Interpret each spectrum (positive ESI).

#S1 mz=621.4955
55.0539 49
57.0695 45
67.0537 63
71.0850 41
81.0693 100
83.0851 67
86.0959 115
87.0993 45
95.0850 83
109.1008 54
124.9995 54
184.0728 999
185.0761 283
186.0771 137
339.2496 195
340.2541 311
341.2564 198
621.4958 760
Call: SM 28:0;O2, C33H69N2O6P, [M+H]+; sphingomyelin by its class-specific fragments. tR 14.3 min.
Assigned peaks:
- m/z 621.4958 C33H70N2O6P+ (precursor)
- m/z 341.2564 C22H33N2O+
- m/z 184.0728 C5H15NO4P+
- m/z 124.9995 C2H6O4P+
- m/z 109.1008 C8H13+
- m/z 95.0850 C7H11+
- m/z 86.0959 C5H12N+
- m/z 83.0851 C6H11+
- m/z 81.0693 C6H9+
- m/z 71.0850 C5H11+
- m/z 67.0537 C5H7+
- m/z 57.0695 C4H9+
- m/z 55.0539 C4H7+

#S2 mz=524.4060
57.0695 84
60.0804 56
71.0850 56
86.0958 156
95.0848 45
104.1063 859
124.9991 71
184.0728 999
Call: C27H59NO6P+; most likely C27H58NO6P as [M+H]+. No structure assigned. Estimated probability 0.94. tR 14.4 min.
Assigned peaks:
- m/z 184.0728 C5H15NO4P+
- m/z 124.9991 C2H6O4P+
- m/z 104.1063 C5H14NO+
- m/z 95.0848 C7H11+
- m/z 86.0958 C5H12N+
- m/z 71.0850 C5H11+
- m/z 60.0804 C3H10N+
- m/z 57.0695 C4H9+

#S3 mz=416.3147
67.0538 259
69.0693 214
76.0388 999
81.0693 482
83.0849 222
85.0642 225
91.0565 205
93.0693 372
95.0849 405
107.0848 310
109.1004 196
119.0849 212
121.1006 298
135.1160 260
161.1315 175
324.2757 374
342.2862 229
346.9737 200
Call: Tentative composition C26H42NO3+. Estimated probability 0.77. tR 14.4 min.
Assigned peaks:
- m/z 161.1315 C12H17+
- m/z 135.1160 C10H15+
- m/z 121.1006 C9H13+
- m/z 119.0849 C9H11+
- m/z 109.1004 C8H13+
- m/z 107.0848 C8H11+
- m/z 95.0849 C7H11+
- m/z 93.0693 C7H9+
- m/z 85.0642 C5H9O+
- m/z 83.0849 C6H11+
- m/z 81.0693 C6H9+
- m/z 76.0388 C2H6NO2+
- m/z 69.0693 C5H9+
- m/z 67.0538 C5H7+

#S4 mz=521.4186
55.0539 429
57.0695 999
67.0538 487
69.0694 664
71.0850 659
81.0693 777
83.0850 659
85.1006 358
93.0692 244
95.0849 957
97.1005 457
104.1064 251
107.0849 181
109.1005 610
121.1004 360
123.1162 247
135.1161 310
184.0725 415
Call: C32H57O5+ fits the precursor and fragments; [M+H]+ of C32H56O5. Structure not assigned. tR 14.4 min.
Assigned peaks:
- m/z 184.0725 C9H12O4+•
- m/z 135.1161 C10H15+
- m/z 123.1162 C9H15+
- m/z 121.1004 C9H13+
- m/z 109.1005 C8H13+
- m/z 107.0849 C8H11+
- m/z 97.1005 C7H13+
- m/z 95.0849 C7H11+
- m/z 93.0692 C7H9+
- m/z 85.1006 C6H13+
- m/z 83.0850 C6H11+
- m/z 81.0693 C6H9+
- m/z 71.0850 C5H11+
- m/z 69.0694 C5H9+
- m/z 67.0538 C5H7+
- m/z 57.0695 C4H9+
- m/z 55.0539 C4H7+

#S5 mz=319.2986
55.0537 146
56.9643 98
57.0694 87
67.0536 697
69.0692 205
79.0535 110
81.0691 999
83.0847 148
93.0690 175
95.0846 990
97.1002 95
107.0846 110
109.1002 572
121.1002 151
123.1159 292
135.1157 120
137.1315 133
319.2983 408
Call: The ion is C22H39O+. Likely class: Fatty Acyls. Estimated probability 1.00. tR 14.4 min.
Assigned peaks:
- m/z 319.2983 C22H39O+ (precursor)
- m/z 137.1315 C10H17+
- m/z 135.1157 C10H15+
- m/z 123.1159 C9H15+
- m/z 121.1002 C9H13+
- m/z 109.1002 C8H13+
- m/z 107.0846 C8H11+
- m/z 97.1002 C7H13+
- m/z 95.0846 C7H11+
- m/z 93.0690 C7H9+
- m/z 83.0847 C6H11+
- m/z 81.0691 C6H9+
- m/z 79.0535 C6H7+
- m/z 69.0692 C5H9+
- m/z 67.0536 C5H7+
- m/z 57.0694 C4H9+
- m/z 55.0537 C4H7+

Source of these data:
Organism or sample type: Homo sapiens
MS platform: Orbitrap Fusion Lumos
Study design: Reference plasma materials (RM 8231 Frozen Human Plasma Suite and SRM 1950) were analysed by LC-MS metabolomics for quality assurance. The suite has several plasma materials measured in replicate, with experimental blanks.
Sample metadata: method: C18 HSS T3, positive mode; material: plasma (NIST SRM 1950); extract: cold ethanol protein precipitation
Study: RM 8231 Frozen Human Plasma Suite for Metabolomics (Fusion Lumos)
